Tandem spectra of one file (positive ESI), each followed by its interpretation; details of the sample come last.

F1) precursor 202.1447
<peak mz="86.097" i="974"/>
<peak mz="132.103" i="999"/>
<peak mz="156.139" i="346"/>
Likely formula C10H19NO3 ([M+H]+, ion C10H20NO3+). (p = 0.99). Retention time: 9.9 min.
Fragment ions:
- 156.139 C9H18NO+ loss of CH2O2
- 132.103 C6H14NO2+ loss of C4H6O
- 86.097 C5H12N+

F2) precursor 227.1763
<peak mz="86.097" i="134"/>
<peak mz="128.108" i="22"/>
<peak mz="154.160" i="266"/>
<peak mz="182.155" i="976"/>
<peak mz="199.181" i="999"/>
Likely formula C12H22N2O2 ([M+H]+, ion C12H23N2O2+). Class: Carboxylic acids and derivatives. (p = 0.99). Retention time: 9.9 min.
Ranked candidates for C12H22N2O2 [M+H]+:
- 0.28 Cyclo(L-leucyl-leucyl), CC(C)CC1NC(=O)C(CC(C)C)NC1=O
- 0.14 Cyclo-(Leu-Ile), CCC(C)C1N=C(O)C(CC(C)C)N=C1O
- 0.07 cyclo(L-isoleucyl-isoleucyl), CCC(C)C1NC(=O)C(C(C)CC)NC1=O
- 0.51 none of these
Fragment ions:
- 199.181 C11H23N2O+ loss of CO
- 182.155 C11H20NO+ loss of CH3NO
- 154.160 C10H20N+ loss of C2H3NO2
- 86.097 C5H12N+

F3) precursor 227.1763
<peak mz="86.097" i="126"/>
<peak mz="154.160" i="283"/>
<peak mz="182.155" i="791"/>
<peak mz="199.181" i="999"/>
Likely formula C12H22N2O2 ([M+H]+, ion C12H23N2O2+). (p = 0.99). Retention time: 9.8 min.
Ranked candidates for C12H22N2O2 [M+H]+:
- 0.28 Cyclo(L-leucyl-leucyl), CC(C)CC1NC(=O)C(CC(C)C)NC1=O
- 0.14 Cyclo-(Leu-Ile), CCC(C)C1N=C(O)C(CC(C)C)N=C1O
- 0.07 cyclo(L-isoleucyl-isoleucyl), CCC(C)C1NC(=O)C(C(C)CC)NC1=O
- 0.51 none of these
Fragment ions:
- 199.181 C11H23N2O+ loss of CO
- 182.155 C11H20NO+ loss of CH3NO
- 154.160 C10H20N+ loss of C2H3NO2
- 86.097 C5H12N+

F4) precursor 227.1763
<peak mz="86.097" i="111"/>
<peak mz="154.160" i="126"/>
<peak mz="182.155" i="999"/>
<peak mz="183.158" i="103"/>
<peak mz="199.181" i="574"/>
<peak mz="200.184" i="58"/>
Likely formula C12H22N2O2 ([M+H]+, ion C12H23N2O2+). (p = 0.99). Retention time: 10.2 min.
Ranked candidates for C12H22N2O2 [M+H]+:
- 0.28 Cyclo(L-leucyl-leucyl), CC(C)CC1NC(=O)C(CC(C)C)NC1=O
- 0.14 Cyclo-(Leu-Ile), CCC(C)C1N=C(O)C(CC(C)C)N=C1O
- 0.07 cyclo(L-isoleucyl-isoleucyl), CCC(C)C1NC(=O)C(C(C)CC)NC1=O
- 0.51 none of these
Fragment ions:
- 199.181 C11H23N2O+ loss of CO
- 182.155 C11H20NO+ loss of CH3NO
- 154.160 C10H20N+ loss of C2H3NO2
- 86.097 C5H12N+

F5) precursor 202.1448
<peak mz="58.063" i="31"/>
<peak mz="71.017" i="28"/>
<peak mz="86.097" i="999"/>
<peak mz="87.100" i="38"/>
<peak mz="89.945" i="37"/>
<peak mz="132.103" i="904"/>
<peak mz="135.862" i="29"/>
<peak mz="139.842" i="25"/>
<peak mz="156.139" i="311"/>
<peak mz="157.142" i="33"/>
Likely formula C10H19NO3 ([M+H]+, ion C10H20NO3+). (p = 0.98). Retention time: 10.1 min.
Fragment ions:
- 156.139 C9H18NO+ loss of CH2O2
- 132.103 C6H14NO2+ loss of C4H6O
- 86.097 C5H12N+

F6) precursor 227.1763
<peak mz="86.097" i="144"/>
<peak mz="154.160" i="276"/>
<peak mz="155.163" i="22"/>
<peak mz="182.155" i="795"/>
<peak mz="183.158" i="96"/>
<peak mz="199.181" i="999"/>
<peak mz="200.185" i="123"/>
Likely formula C12H22N2O2 ([M+H]+, ion C12H23N2O2+). (p = 0.99). Retention time: 9.8 min.
Ranked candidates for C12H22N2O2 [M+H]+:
- 0.28 Cyclo(L-leucyl-leucyl), CC(C)CC1NC(=O)C(CC(C)C)NC1=O
- 0.14 Cyclo-(Leu-Ile), CCC(C)C1N=C(O)C(CC(C)C)N=C1O
- 0.07 cyclo(L-isoleucyl-isoleucyl), CCC(C)C1NC(=O)C(C(C)CC)NC1=O
- 0.51 none of these
Fragment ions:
- 199.181 C11H23N2O+ loss of CO
- 182.155 C11H20NO+ loss of CH3NO
- 154.160 C10H20N+ loss of C2H3NO2
- 86.097 C5H12N+

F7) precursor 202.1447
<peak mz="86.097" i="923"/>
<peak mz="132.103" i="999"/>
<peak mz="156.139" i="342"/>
Likely formula C10H19NO3 ([M+H]+, ion C10H20NO3+). (p = 0.99). Retention time: 9.9 min.
Fragment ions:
- 156.139 C9H18NO+ loss of CH2O2
- 132.103 C6H14NO2+ loss of C4H6O
- 86.097 C5H12N+

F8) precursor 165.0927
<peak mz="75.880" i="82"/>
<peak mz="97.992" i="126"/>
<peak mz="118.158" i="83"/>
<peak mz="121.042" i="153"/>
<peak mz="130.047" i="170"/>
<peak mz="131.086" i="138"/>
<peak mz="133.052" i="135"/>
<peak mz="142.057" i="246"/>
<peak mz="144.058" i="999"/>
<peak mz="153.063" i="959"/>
Not annotated. Retention time: 9.8 min.

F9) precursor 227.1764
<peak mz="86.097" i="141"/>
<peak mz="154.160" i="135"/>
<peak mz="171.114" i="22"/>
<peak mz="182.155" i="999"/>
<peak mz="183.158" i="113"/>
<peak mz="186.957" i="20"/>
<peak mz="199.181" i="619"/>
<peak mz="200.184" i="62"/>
Likely formula C12H22N2O2 ([M+H]+, ion C12H23N2O2+). (p = 0.99). Retention time: 10.3 min.
Ranked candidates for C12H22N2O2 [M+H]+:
- 0.28 Cyclo(L-leucyl-leucyl), CC(C)CC1NC(=O)C(CC(C)C)NC1=O
- 0.14 Cyclo-(Leu-Ile), CCC(C)C1N=C(O)C(CC(C)C)N=C1O
- 0.07 cyclo(L-isoleucyl-isoleucyl), CCC(C)C1NC(=O)C(C(C)CC)NC1=O
- 0.51 none of these
Fragment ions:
- 199.181 C11H23N2O+ loss of CO
- 182.155 C11H20NO+ loss of CH3NO
- 154.160 C10H20N+ loss of C2H3NO2
- 86.097 C5H12N+

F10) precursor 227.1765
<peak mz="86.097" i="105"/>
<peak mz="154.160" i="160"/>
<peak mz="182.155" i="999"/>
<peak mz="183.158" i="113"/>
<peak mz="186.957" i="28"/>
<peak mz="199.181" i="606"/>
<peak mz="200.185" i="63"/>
Likely formula C12H22N2O2 ([M+H]+, ion C12H23N2O2+). (p = 0.99). Retention time: 10.2 min.
Ranked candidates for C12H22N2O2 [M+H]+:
- 0.28 Cyclo(L-leucyl-leucyl), CC(C)CC1NC(=O)C(CC(C)C)NC1=O
- 0.14 Cyclo-(Leu-Ile), CCC(C)C1N=C(O)C(CC(C)C)N=C1O
- 0.07 cyclo(L-isoleucyl-isoleucyl), CCC(C)C1NC(=O)C(C(C)CC)NC1=O
- 0.51 none of these
Fragment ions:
- 199.181 C11H23N2O+ loss of CO
- 182.155 C11H20NO+ loss of CH3NO
- 154.160 C10H20N+ loss of C2H3NO2
- 86.097 C5H12N+

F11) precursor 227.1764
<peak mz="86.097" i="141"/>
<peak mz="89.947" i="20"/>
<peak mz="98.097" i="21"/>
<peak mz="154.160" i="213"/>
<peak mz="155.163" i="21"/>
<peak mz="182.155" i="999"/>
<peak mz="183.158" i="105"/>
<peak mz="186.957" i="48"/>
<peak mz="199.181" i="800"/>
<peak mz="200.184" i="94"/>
Likely formula C12H22N2O2 ([M+H]+, ion C12H23N2O2+). Class: Carboxylic acids and derivatives. (p = 0.98). Retention time: 10.1 min.
Ranked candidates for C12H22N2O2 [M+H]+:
- 0.28 Cyclo(L-leucyl-leucyl), CC(C)CC1NC(=O)C(CC(C)C)NC1=O
- 0.14 Cyclo-(Leu-Ile), CCC(C)C1N=C(O)C(CC(C)C)N=C1O
- 0.07 cyclo(L-isoleucyl-isoleucyl), CCC(C)C1NC(=O)C(C(C)CC)NC1=O
- 0.51 none of these
Fragment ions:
- 199.181 C11H23N2O+ loss of CO
- 182.155 C11H20NO+ loss of CH3NO
- 154.160 C10H20N+ loss of C2H3NO2
- 86.097 C5H12N+

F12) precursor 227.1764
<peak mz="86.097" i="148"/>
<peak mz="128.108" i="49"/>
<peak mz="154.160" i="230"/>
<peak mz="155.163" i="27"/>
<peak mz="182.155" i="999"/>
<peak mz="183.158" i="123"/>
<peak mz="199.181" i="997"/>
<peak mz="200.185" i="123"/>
Likely formula C12H22N2O2 ([M+H]+, ion C12H23N2O2+). Class: Carboxylic acids and derivatives. (p = 0.99). Retention time: 10.0 min.
Ranked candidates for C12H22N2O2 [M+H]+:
- 0.28 Cyclo(L-leucyl-leucyl), CC(C)CC1NC(=O)C(CC(C)C)NC1=O
- 0.14 Cyclo-(Leu-Ile), CCC(C)C1N=C(O)C(CC(C)C)N=C1O
- 0.07 cyclo(L-isoleucyl-isoleucyl), CCC(C)C1NC(=O)C(C(C)CC)NC1=O
- 0.51 none of these
Fragment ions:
- 199.181 C11H23N2O+ loss of CO
- 182.155 C11H20NO+ loss of CH3NO
- 154.160 C10H20N+ loss of C2H3NO2
- 128.108 C7H14NO+ loss of C5H9NO
- 86.097 C5H12N+

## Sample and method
Source: Pseudomonas
Study design: Actinobacteria isolated from ancient polar environments were cultured and their extracts profiled by LC-MS to assess specialized metabolite potential. Each isolate has two runs, and the study compares metabolite profiles across isolates and taxa.
This injection: strain: KRD198
Project: Awakening ancient polar Actinobacteria: diversity, evolution and specialized metabolite potential
